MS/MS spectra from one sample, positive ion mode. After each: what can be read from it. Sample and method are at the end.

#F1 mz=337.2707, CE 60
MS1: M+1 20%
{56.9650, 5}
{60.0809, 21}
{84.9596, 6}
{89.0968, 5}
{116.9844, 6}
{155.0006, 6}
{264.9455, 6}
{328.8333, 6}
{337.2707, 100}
No confident match or formula. Retention 649 s.

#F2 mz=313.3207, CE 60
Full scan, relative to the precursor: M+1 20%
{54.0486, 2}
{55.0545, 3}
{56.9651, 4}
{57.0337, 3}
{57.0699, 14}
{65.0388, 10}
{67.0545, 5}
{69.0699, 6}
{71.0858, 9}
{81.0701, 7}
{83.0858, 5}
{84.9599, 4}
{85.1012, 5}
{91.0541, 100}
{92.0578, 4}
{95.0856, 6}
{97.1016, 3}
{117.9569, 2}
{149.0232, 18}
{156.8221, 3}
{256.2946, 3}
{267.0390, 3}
The ion is C19H41N2O+. This ion alone may not settle the call. Retention 646 s.

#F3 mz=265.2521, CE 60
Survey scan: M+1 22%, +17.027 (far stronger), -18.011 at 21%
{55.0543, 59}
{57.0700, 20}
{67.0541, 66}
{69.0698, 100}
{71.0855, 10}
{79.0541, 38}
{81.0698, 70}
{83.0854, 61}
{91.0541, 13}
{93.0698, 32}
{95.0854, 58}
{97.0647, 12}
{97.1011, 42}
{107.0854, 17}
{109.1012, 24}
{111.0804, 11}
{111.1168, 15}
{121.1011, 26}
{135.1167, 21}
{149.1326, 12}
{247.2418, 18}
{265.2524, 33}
The ion is C18H33O+. Class: Fatty Acyls. Retention 644 s.

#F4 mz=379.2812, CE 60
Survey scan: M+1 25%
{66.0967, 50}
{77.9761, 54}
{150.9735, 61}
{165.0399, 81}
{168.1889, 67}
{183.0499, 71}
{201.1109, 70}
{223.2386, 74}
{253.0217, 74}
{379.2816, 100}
No confident match or formula. Retention 647 s.

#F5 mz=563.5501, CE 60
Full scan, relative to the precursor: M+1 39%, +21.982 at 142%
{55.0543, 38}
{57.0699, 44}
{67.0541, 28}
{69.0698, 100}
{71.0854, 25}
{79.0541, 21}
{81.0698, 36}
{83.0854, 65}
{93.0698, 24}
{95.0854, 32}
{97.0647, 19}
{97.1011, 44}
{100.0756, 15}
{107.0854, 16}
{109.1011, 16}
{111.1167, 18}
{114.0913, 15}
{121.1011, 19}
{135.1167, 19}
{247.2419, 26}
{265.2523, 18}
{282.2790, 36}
Main product ions: 97.1011 C7H13+, 83.0854 C6H11+, 69.0698 C5H9+, 57.0699 C4H9+. The ion is C36H71N2O2+. Class: Fatty Acyls. Retention 644 s.

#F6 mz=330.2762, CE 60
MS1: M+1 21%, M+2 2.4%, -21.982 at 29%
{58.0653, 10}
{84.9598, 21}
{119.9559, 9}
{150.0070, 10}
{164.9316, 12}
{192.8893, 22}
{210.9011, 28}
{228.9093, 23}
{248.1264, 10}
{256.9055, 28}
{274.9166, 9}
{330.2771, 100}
Unassigned. Retention 649 s.

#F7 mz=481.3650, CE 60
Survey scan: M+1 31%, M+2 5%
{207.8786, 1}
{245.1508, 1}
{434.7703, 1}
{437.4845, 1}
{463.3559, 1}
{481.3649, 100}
Unknown. Retention 641 s.

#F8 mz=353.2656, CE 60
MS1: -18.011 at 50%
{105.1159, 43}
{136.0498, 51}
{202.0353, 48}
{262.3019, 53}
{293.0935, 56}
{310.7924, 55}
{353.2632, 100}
No annotation. Retention 643 s.

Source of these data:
Acquired on: Thermo Q Exactive Orbitrap
Run type: pooled QC
Method: positive mode
Sample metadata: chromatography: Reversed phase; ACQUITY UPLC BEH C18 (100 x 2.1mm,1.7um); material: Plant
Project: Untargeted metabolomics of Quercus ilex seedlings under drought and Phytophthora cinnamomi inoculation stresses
